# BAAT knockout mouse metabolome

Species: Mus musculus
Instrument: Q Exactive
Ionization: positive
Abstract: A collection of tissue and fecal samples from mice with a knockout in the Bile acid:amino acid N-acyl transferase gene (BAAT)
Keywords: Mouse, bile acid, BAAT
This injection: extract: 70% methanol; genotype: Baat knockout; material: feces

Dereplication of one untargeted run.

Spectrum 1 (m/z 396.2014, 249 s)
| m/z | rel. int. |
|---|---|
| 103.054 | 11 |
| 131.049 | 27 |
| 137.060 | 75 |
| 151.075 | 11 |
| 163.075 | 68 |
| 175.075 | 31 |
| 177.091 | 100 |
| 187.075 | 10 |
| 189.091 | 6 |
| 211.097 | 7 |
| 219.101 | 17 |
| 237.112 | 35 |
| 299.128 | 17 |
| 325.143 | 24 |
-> Ion C20H30NO7+, likely [M+NH4]+ of C20H26O7; structure open.
Possible structures for C20H26O7 [M+NH4]+ (probability): 4,7,9,9'-Tetrahydroxy-3,3'-dimethoxy-8-O-4'-neolignan, COc1cc(C(O)C(CO)Oc2ccc(CCCO)cc2OC)ccc1O: 11%; 7-hydroxysecoisolariciresinol, COc1cc(CC(CO)C(CO)C(O)c2ccc(O)c(OC)c2)ccc1O: 6%; something else: 83%
Peak assignments: 103.054: C8H7+; 131.049: C9H7O+; 137.060: C8H9O2+; 151.075: C9H11O2+; 163.075: C10H11O2+; 175.075: C11H11O2+; 177.091: C11H13O2+; 187.075: C12H11O2+; 189.091: C12H13O2+; 211.097: C11H15O4+; 219.101: C13H15O3+; 237.112: C13H17O4+; 299.128: C18H19O4+ (C2H11NO3 lost); 325.143: C20H21O4+ (H9NO3 lost)

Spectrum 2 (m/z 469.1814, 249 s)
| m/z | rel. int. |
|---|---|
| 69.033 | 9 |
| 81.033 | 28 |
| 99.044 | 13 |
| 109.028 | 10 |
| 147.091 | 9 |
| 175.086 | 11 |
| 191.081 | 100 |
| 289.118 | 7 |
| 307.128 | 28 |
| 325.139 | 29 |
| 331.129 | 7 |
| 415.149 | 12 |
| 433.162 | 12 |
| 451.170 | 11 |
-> Ion C21H29N2O10+, likely [M+H]+ of C21H28N2O10; structure open.
Peak assignments: 69.033: C4H5O+; 81.033: C5H5O+; 99.044: C5H7O2+; 109.028: C6H5O2+; 147.091: C9H11N2+; 175.086: C10H11N2O+; 191.081: C10H11N2O2+; 289.118: C15H17N2O4+; 307.128: C15H19N2O5+; 325.139: C15H21N2O6+; 331.129: C17H19N2O5+; 415.149: C21H23N2O7+ (3 H2O lost); 433.162: C21H25N2O8+ (2 H2O lost); 451.170: C21H27N2O9+ (H2O lost)

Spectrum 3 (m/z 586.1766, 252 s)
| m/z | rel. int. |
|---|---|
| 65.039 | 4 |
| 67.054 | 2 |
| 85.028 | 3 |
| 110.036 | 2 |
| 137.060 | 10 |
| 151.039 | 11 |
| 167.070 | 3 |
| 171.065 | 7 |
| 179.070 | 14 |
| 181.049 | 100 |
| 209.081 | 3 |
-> Ion C25H32NO15+, likely [M+NH4]+ of C25H28O15; structure open.
Peak assignments: 65.039: C5H5+; 137.060: C8H9O2+; 151.039: C8H7O3+; 171.065: C8H11O4+; 179.070: C10H11O3+; 181.049: C9H9O4+

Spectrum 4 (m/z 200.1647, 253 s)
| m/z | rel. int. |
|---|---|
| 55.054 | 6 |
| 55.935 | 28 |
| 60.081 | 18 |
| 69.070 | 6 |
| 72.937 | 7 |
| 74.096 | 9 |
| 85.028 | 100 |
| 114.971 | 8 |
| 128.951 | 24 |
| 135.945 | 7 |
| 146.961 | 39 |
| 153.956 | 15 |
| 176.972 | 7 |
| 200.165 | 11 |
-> The ion is C11H22NO2+.
Peak assignments: 55.054: C4H7+; 60.081: C3H10N+; 69.070: C5H9+; 74.096: C4H12N+; 85.028: C4H5O2+; 200.165: C11H22NO2+ (precursor)

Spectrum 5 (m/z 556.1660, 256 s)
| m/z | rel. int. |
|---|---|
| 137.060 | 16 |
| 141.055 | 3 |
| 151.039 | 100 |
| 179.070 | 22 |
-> Best ion formula, uncertain: C24H30NO14+.
Possible structures for C24H26O14 [M+NH4]+ (probability): COc1cc(CCC(=O)OC(C(=O)O)C(O)C(O)C(OC(=O)c2ccc(O)c(OC)c2)C(=O)O)ccc1O (in silico): 10%; something else: 90%
Peak assignments: 137.060: C8H9O2+; 151.039: C8H7O3+; 179.070: C10H11O3+

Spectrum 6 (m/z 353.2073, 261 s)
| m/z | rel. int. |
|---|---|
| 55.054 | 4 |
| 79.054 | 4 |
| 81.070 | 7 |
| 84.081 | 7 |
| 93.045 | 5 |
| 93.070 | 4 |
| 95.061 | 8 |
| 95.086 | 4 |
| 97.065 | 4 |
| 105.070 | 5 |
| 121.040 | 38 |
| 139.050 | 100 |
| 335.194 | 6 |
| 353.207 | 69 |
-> Best ion formula, uncertain: C18H29N2O5+.
Peak assignments: 55.054: C4H7+; 79.054: C6H7+; 81.070: C6H9+; 84.081: C5H10N+; 93.045: C5H5N2+; 95.061: C5H7N2+; 95.086: C7H11+; 97.065: C6H9O+; 105.070: C8H9+; 121.040: C6H5N2O+; 139.050: C6H7N2O2+; 353.207: C18H29N2O5+ (precursor)

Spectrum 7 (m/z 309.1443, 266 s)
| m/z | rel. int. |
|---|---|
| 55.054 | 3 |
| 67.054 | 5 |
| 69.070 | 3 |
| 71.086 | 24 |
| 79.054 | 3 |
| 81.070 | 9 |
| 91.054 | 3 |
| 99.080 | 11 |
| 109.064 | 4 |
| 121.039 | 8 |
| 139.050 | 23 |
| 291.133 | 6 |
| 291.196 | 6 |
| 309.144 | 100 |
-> Ion C15H21N2O5+, likely [M+H]+ of C15H20N2O5; structure open.
Peak assignments: 55.054: C4H7+; 67.054: C5H7+; 69.070: C5H9+; 71.086: C5H11+; 79.054: C6H7+; 81.070: C6H9+; 91.054: C7H7+; 99.080: C6H11O+; 109.064: C7H9O+; 121.039: C6H5N2O+; 139.050: C6H7N2O2+; 291.133: C15H19N2O4+ (H2O lost); 309.144: C15H21N2O5+ (precursor)

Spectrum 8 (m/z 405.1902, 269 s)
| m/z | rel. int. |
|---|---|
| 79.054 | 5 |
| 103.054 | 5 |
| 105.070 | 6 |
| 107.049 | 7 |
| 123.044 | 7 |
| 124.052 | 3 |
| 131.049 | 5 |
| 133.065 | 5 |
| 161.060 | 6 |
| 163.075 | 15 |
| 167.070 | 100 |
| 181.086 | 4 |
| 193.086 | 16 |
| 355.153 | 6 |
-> The ion is C22H29O7+.
Peak assignments: 79.054: C6H7+; 103.054: C8H7+; 105.070: C8H9+; 107.049: C7H7O+; 123.044: C7H7O2+; 131.049: C9H7O+; 133.065: C9H9O+; 161.060: C10H9O2+; 163.075: C10H11O2+; 167.070: C9H11O3+; 193.086: C11H13O3+; 355.153: C21H23O5+ (CH6O2 lost)

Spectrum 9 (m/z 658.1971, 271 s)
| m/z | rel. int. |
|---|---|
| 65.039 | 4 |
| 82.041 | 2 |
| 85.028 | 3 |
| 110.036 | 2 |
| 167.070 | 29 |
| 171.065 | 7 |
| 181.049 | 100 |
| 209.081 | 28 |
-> Best ion formula, uncertain: C28H36NO17+.
Peak assignments: 65.039: C5H5+; 167.070: C9H11O3+; 171.065: C8H11O4+; 181.049: C9H9O4+; 209.081: C11H13O4+

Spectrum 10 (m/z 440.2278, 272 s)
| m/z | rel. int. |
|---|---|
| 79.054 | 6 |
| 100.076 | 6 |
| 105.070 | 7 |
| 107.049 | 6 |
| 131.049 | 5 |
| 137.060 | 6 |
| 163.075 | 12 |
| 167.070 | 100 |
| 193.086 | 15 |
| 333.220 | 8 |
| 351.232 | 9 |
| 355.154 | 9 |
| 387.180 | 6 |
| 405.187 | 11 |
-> Ion C22H34NO8+, likely [M+NH4]+ of C22H30O8; structure open. Class: Dibenzylbutane lignans.
Possible structures for C22H30O8 [M+NH4]+ (probability): 5,5'-Dimethoxysecoisolariciresinol, COc1cc(CC(CO)C(CO)Cc2cc(OC)c(O)c(OC)c2)cc(OC)c1O: 53%; something else: 47%
Peak assignments: 79.054: C6H7+; 105.070: C8H9+; 107.049: C7H7O+; 131.049: C9H7O+; 137.060: C8H9O2+; 163.075: C10H11O2+; 167.070: C9H11O3+; 193.086: C11H13O3+; 355.154: C21H23O5+ (CH11NO3 lost); 387.180: C22H27O6+ (2 H2O + NH3 lost)

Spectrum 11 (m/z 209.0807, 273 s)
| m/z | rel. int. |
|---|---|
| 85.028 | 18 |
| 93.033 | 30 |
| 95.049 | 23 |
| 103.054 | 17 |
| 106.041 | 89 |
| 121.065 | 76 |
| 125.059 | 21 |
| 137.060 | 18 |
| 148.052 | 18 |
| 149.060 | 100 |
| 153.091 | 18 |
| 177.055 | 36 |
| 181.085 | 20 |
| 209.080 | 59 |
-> The ion is C11H13O4+.
Peak assignments: 85.028: C4H5O2+; 93.033: C6H5O+; 95.049: C6H7O+; 103.054: C8H7+; 106.041: C7H6O+•; 121.065: C8H9O+ (C3H4O3 lost); 125.059: C7H9O2+ (C4H4O2 lost); 137.060: C8H9O2+ (C3H4O2 lost); 148.052: C9H8O2+•; 149.060: C9H9O2+ (C2H4O2 lost); 153.091: C9H13O2+ (C2O2 lost); 177.055: C10H9O3+ (CH4O lost); 181.085: C10H13O3+ (CO lost); 209.080: C11H13O4+ (precursor)

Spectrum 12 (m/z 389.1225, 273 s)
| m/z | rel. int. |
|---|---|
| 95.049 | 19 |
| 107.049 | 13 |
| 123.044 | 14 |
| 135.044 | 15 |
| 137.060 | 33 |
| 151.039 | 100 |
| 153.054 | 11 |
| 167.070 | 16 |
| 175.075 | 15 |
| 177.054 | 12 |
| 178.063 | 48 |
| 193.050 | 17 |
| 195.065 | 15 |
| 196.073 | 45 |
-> Ion C20H21O8+, likely [M+H]+ of C20H20O8; structure open.
Possible structures for C20H20O8 [M+H]+ (probability): COc1cc(C(=O)C(CO)Oc2ccc(C=CC(=O)O)cc2OC)ccc1O (in silico): 13%; something else: 87%
Peak assignments: 95.049: C6H7O+; 107.049: C7H7O+; 123.044: C7H7O2+; 135.044: C8H7O2+; 137.060: C8H9O2+; 151.039: C8H7O3+; 153.054: C8H9O3+; 167.070: C9H11O3+; 175.075: C11H11O2+; 177.054: C10H9O3+; 178.063: C10H10O3+•; 193.050: C10H9O4+; 195.065: C10H11O4+; 196.073: C10H12O4+•

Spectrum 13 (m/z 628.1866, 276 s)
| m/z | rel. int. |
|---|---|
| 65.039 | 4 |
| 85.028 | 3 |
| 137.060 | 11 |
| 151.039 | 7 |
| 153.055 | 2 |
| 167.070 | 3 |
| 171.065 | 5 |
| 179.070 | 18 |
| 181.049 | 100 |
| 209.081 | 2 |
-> The ion is C27H34NO16+.
Peak assignments: 65.039: C5H5+; 137.060: C8H9O2+; 151.039: C8H7O3+; 171.065: C8H11O4+; 179.070: C10H11O3+; 181.049: C9H9O4+

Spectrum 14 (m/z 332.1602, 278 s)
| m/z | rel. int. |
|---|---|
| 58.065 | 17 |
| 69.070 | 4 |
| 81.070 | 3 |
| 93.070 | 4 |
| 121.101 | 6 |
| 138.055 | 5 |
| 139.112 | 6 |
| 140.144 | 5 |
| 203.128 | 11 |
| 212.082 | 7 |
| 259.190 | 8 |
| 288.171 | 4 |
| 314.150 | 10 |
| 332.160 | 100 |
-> Best ion formula, uncertain: C17H22N3O4+.
Peak assignments: 58.065: C3H8N+; 69.070: C5H9+; 81.070: C6H9+; 93.070: C7H9+; 121.101: C9H13+; 138.055: C7H8NO2+; 139.112: C9H15O+; 140.144: C9H18N+; 212.082: C12H10N3O+; 288.171: C16H22N3O2+ (CO2 lost); 314.150: C17H20N3O3+ (H2O lost); 332.160: C17H22N3O4+ (precursor)

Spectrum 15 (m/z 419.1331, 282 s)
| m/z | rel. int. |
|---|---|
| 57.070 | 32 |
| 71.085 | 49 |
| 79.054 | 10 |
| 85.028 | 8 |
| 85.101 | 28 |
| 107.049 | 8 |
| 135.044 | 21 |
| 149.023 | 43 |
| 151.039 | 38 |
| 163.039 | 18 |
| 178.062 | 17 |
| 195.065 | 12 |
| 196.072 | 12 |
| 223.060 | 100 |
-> The ion is C21H23O9+.
Peak assignments: 57.070: C4H9+; 71.085: C5H11+; 79.054: C6H7+; 85.028: C4H5O2+; 85.101: C6H13+; 107.049: C7H7O+; 135.044: C8H7O2+; 149.023: C8H5O3+; 151.039: C8H7O3+; 163.039: C9H7O3+; 178.062: C10H10O3+•; 195.065: C10H11O4+; 196.072: C10H12O4+•; 223.060: C11H11O5+

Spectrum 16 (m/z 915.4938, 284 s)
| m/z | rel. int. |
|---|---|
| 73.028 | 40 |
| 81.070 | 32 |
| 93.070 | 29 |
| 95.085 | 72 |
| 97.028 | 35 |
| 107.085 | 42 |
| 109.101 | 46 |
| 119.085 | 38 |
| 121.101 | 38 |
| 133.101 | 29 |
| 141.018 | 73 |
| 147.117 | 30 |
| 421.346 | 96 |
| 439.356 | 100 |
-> The ion is C46H75O18+.
Peak assignments: 73.028: C3H5O2+; 81.070: C6H9+; 93.070: C7H9+; 95.085: C7H11+; 97.028: C5H5O2+; 107.085: C8H11+; 109.101: C8H13+; 119.085: C9H11+; 121.101: C9H13+; 133.101: C10H13+; 141.018: C6H5O4+; 147.117: C11H15+; 421.346: C30H45O+; 439.356: C30H47O2+

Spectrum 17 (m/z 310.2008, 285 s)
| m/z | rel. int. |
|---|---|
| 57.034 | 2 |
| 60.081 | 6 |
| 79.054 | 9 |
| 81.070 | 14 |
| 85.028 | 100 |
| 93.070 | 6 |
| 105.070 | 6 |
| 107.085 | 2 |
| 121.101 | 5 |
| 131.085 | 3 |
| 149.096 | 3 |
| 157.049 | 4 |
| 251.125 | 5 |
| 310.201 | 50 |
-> The ion is C17H28NO4+. Class: Fatty Acyls.
Peak assignments: 60.081: C3H10N+; 79.054: C6H7+; 81.070: C6H9+; 85.028: C4H5O2+; 93.070: C7H9+; 105.070: C8H9+; 121.101: C9H13+; 157.049: C7H9O4+; 310.201: C17H28NO4+ (precursor)

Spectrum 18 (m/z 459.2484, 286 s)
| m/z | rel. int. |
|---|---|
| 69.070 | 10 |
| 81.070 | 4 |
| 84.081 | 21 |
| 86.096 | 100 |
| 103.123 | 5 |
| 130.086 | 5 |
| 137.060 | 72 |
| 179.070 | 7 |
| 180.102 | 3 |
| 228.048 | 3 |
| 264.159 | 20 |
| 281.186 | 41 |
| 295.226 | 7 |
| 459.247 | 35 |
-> Ion C25H35N2O6+, likely [M+H]+ of C25H34N2O6; structure open. Class: Phenols.
Possible structures for C25H34N2O6 [M+H]+ (probability): COc1cc(CCC(=O)NCCCCCNC(=O)CCc2ccc(O)c(OC)c2)ccc1O (in silico): 16%; COc1ccc(CCC(=O)NCCCCCNC(=O)CCc2ccc(OC)c(O)c2)cc1O (in silico): 4%; something else: 80%
Peak assignments: 69.070: C5H9+; 84.081: C5H10N+; 86.096: C5H12N+; 103.123: C5H15N2+; 130.086: C6H12NO2+; 137.060: C8H9O2+; 179.070: C10H11O3+; 264.159: C15H22NO3+; 281.186: C15H25N2O3+; 295.226: C18H31O3+; 459.247: C25H35N2O6+ (precursor)

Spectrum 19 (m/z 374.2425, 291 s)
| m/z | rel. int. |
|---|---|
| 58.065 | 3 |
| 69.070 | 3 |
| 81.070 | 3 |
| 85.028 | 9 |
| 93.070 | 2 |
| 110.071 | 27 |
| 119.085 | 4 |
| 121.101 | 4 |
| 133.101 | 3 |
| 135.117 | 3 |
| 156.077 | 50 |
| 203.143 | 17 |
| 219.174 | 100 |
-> Ion C21H32N3O3+, likely [M+H]+ of C21H31N3O3; structure open. Class: Carboxylic acids and derivatives.
Possible structures for C21H31N3O3 [M+H]+ (probability): CC(C)(C)c1cc(CNC(Cc2cnc[nH]2)C(=O)O)cc(C(C)(C)C)c1O (in silico): 20%; something else: 80%
Peak assignments: 85.028: C4H5O2+; 110.071: C5H8N3+; 121.101: C9H13+; 156.077: C6H10N3O2+; 203.143: C14H19O+; 219.174: C15H23O+

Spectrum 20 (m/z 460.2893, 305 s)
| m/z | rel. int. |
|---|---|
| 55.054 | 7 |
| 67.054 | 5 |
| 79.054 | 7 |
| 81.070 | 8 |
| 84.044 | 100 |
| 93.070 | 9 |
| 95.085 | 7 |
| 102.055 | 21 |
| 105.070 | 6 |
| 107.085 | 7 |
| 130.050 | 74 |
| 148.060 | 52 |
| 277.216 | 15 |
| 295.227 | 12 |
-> Ion C23H42NO8+, likely [M+H]+ of C23H41NO8; structure open. Class: Carboxylic acids and derivatives.
Peak assignments: 55.054: C4H7+; 67.054: C5H7+; 79.054: C6H7+; 81.070: C6H9+; 84.044: C4H6NO+; 93.070: C7H9+; 95.085: C7H11+; 102.055: C4H8NO2+; 105.070: C8H9+; 107.085: C8H11+; 130.050: C5H8NO3+; 148.060: C5H10NO4+; 277.216: C18H29O2+; 295.227: C18H31O3+

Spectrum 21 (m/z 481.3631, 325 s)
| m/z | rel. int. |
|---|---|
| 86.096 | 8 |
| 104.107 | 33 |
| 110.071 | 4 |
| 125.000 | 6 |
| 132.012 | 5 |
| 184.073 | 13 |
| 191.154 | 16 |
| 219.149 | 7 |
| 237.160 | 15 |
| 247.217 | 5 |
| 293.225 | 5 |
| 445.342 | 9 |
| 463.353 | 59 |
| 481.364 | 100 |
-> The ion is C27H49N2O5+. Class: Fatty Acyls.
Peak assignments: 86.096: C5H12N+; 104.107: C5H14NO+; 184.073: C9H12O4+•; 191.154: C12H19N2+; 219.149: C13H19N2O+; 237.160: C13H21N2O2+; 247.217: C16H27N2+; 445.342: C27H45N2O3+ (2 H2O lost); 463.353: C27H47N2O4+ (H2O lost); 481.364: C27H49N2O5+ (precursor)

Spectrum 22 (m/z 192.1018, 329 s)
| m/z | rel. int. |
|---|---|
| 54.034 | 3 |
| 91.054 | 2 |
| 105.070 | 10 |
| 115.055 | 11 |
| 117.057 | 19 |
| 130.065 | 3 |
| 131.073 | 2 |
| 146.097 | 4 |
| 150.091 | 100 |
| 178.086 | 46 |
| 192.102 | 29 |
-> The ion is C11H14NO2+. Class: Pyridines and derivatives.
Peak assignments: 105.070: C8H9+ (C3H5NO2 lost); 115.055: C9H7+ (C2H7NO2 lost); 117.057: C8H7N+•; 150.091: C9H12NO+ (C2H2O lost); 178.086: C10H12NO2+ (CH2 lost); 192.102: C11H14NO2+ (precursor)

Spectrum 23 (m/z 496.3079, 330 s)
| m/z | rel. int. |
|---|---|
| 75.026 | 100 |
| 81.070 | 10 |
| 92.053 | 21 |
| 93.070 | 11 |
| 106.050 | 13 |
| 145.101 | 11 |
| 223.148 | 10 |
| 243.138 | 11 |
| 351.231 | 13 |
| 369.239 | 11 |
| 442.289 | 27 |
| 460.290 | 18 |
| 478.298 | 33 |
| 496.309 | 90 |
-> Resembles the [M+H]+ spectrum of a known compound (CSCCNC1CCC2(C)C(C1)CC(O)C1C2CC(O)C2(C)C(C(C)CCC(=O)O)CCC12, m/z 482.3299); the precursor differs by +O -H2. So [M+H]+ of C27H45NO5S. Treat the relationship as a lead only.
Peak assignments: 75.026: C3H7S+; 81.070: C6H9+; 92.053: C3H10NS+; 93.070: C7H9+; 145.101: C11H13+; 351.231: C24H31O2+; 478.298: C27H44NO4S+ (H2O lost); 496.309: C27H46NO5S+ (precursor)

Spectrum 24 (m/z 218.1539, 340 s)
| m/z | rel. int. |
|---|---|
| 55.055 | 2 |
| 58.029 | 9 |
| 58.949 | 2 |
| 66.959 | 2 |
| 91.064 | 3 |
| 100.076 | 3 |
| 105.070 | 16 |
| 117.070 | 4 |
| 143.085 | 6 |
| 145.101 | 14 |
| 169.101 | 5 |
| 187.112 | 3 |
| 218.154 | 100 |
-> Ion C14H20NO+, likely [M+H]+ of C14H19NO; structure open.
Peak assignments: 55.055: C4H7+; 58.029: C2H4NO+; 100.076: C5H10NO+; 105.070: C8H9+; 117.070: C9H9+; 143.085: C11H11+ (C3H9NO lost); 145.101: C11H13+ (C3H7NO lost); 169.101: C13H13+ (CH7NO lost); 187.112: C13H15O+ (CH5N lost); 218.154: C14H20NO+ (precursor)

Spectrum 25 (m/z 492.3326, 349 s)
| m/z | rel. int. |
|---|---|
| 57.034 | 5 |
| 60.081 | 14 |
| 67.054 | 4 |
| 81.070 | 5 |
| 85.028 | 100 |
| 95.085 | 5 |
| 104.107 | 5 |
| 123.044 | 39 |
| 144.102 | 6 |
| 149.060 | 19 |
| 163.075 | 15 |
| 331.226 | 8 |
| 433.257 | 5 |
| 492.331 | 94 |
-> Ion C28H46NO6+, likely [M+H]+ of C28H45NO6; structure open. Class: Fatty Acyls.
Possible structures for C28H45NO6 [M+H]+ (probability): C[N+](C)(C)CC(CC(=O)[O-])OC(=O)CCCCCC=CCCCCCCCc1cc(O)cc(O)c1 (in silico): 18%; something else: 82%
Peak assignments: 57.034: C3H5O+; 60.081: C3H10N+; 67.054: C5H7+; 81.070: C6H9+; 85.028: C4H5O2+; 95.085: C7H11+; 104.107: C5H14NO+; 123.044: C7H7O2+; 144.102: C7H14NO2+; 149.060: C9H9O2+; 163.075: C10H11O2+; 331.226: C21H31O3+; 433.257: C25H37O6+ (C3H9N lost); 492.331: C28H46NO6+ (precursor)

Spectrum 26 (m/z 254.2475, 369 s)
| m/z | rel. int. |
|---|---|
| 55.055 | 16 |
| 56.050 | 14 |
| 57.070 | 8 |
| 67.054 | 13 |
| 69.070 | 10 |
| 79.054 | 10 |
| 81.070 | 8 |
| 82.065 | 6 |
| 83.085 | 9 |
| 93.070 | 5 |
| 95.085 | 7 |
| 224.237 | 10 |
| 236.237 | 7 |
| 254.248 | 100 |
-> The ion is C16H32NO+.
Peak assignments: 55.055: C4H7+; 56.050: C3H6N+; 57.070: C4H9+; 67.054: C5H7+; 69.070: C5H9+; 79.054: C6H7+; 81.070: C6H9+; 82.065: C5H8N+; 83.085: C6H11+; 93.070: C7H9+; 95.085: C7H11+; 224.237: C15H30N+ (CH2O lost); 236.237: C16H30N+ (H2O lost); 254.248: C16H32NO+ (precursor)

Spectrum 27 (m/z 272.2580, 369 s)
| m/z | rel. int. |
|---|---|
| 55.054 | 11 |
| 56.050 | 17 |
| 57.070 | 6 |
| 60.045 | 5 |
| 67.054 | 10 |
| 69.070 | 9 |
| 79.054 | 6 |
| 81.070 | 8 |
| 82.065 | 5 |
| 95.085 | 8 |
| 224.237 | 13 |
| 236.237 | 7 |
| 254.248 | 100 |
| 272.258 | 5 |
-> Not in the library, but it fragments like SPB 17:1;O2 offset by -14.0157 = -CH2. Ion C16H34NO2+, neutral C16H33NO2. Likely change: one CH2 fewer (demethylated form or lower homolog). Treat the relationship as a lead only.
Peak assignments: 55.054: C4H7+; 56.050: C3H6N+; 57.070: C4H9+; 60.045: C2H6NO+; 67.054: C5H7+; 69.070: C5H9+; 79.054: C6H7+; 81.070: C6H9+; 82.065: C5H8N+; 95.085: C7H11+; 224.237: C15H30N+ (CH4O2 lost); 236.237: C16H30N+ (2 H2O lost); 254.248: C16H32NO+ (H2O lost); 272.258: C16H34NO2+ (precursor)

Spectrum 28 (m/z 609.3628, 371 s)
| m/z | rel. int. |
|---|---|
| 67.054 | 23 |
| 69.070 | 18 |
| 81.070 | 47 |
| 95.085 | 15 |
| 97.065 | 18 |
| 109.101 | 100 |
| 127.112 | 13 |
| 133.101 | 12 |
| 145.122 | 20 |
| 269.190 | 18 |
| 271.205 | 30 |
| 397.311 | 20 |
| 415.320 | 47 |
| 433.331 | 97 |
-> The ion is C33H53O10+. Class: Steroids and steroid derivatives.
Peak assignments: 67.054: C5H7+; 69.070: C5H9+; 81.070: C6H9+; 95.085: C7H11+; 97.065: C6H9O+; 109.101: C8H13+; 127.112: C8H15O+; 133.101: C10H13+; 145.122: C8H17O2+; 269.190: C19H25O+; 271.205: C19H27O+; 397.311: C27H41O2+; 415.320: C27H43O3+; 433.331: C27H45O4+

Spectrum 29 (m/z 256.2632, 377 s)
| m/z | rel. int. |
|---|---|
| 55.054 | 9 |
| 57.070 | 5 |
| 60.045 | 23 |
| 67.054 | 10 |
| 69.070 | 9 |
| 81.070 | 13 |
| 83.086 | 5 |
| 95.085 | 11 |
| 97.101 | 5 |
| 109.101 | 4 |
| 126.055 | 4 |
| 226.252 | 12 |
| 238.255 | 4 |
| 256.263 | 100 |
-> The ion is C16H34NO+.
Peak assignments: 55.054: C4H7+; 57.070: C4H9+; 60.045: C2H6NO+; 67.054: C5H7+; 69.070: C5H9+; 81.070: C6H9+; 83.086: C6H11+; 95.085: C7H11+; 97.101: C7H13+; 109.101: C8H13+; 226.252: C15H32N+ (CH2O lost); 256.263: C16H34NO+ (precursor)

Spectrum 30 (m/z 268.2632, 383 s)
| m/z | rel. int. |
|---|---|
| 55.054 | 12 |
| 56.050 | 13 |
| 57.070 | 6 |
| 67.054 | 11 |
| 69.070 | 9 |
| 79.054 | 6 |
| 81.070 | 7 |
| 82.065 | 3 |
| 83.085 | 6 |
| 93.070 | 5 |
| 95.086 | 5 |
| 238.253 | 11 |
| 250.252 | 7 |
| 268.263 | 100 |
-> The ion is C17H34NO+.
Peak assignments: 55.054: C4H7+; 56.050: C3H6N+; 57.070: C4H9+; 67.054: C5H7+; 69.070: C5H9+; 79.054: C6H7+; 81.070: C6H9+; 82.065: C5H8N+; 83.085: C6H11+; 93.070: C7H9+; 95.086: C7H11+; 238.253: C16H32N+ (CH2O lost); 250.252: C17H32N+ (H2O lost); 268.263: C17H34NO+ (precursor)

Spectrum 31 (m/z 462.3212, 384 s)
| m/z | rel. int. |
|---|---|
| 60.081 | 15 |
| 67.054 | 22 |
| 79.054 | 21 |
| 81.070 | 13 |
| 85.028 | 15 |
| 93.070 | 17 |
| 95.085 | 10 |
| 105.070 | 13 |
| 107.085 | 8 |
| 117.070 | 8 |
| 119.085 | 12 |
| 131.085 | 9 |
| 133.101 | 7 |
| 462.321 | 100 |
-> The ion is C27H44NO5+.
Peak assignments: 60.081: C3H10N+; 67.054: C5H7+; 79.054: C6H7+; 81.070: C6H9+; 85.028: C4H5O2+; 93.070: C7H9+; 95.085: C7H11+; 105.070: C8H9+; 107.085: C8H11+; 117.070: C9H9+; 119.085: C9H11+; 131.085: C10H11+; 133.101: C10H13+; 462.321: C27H44NO5+ (precursor)

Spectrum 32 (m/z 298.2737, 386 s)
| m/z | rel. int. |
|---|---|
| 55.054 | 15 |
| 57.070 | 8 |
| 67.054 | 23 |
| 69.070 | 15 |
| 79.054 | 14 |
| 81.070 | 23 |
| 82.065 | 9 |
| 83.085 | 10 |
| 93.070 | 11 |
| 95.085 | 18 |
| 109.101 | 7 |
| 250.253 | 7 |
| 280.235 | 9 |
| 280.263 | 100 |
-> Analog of SPB 17:1;O2; mass difference +12.0000, +C. Formula C18H35NO2, [M+H]+. Treat the relationship as a lead only.
Peak assignments: 55.054: C4H7+; 57.070: C4H9+; 67.054: C5H7+; 69.070: C5H9+; 79.054: C6H7+; 81.070: C6H9+; 82.065: C5H8N+; 83.085: C6H11+; 93.070: C7H9+; 95.085: C7H11+; 109.101: C8H13+; 250.253: C17H32N+ (CH4O2 lost); 280.263: C18H34NO+ (H2O lost)

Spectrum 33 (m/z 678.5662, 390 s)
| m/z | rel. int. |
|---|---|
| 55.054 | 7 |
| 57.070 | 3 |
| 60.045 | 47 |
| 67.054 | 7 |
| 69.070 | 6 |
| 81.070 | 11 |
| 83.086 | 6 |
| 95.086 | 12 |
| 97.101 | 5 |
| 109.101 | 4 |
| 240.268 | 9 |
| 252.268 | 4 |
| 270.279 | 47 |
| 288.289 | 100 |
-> Best ion formula, uncertain: C41H76NO6+.
Peak assignments: 55.054: C4H7+; 60.045: C2H6NO+; 67.054: C5H7+; 69.070: C5H9+; 81.070: C6H9+; 83.086: C6H11+; 95.086: C7H11+; 97.101: C7H13+; 240.268: C16H34N+; 252.268: C17H34N+; 270.279: C17H36NO+; 288.289: C17H38NO2+
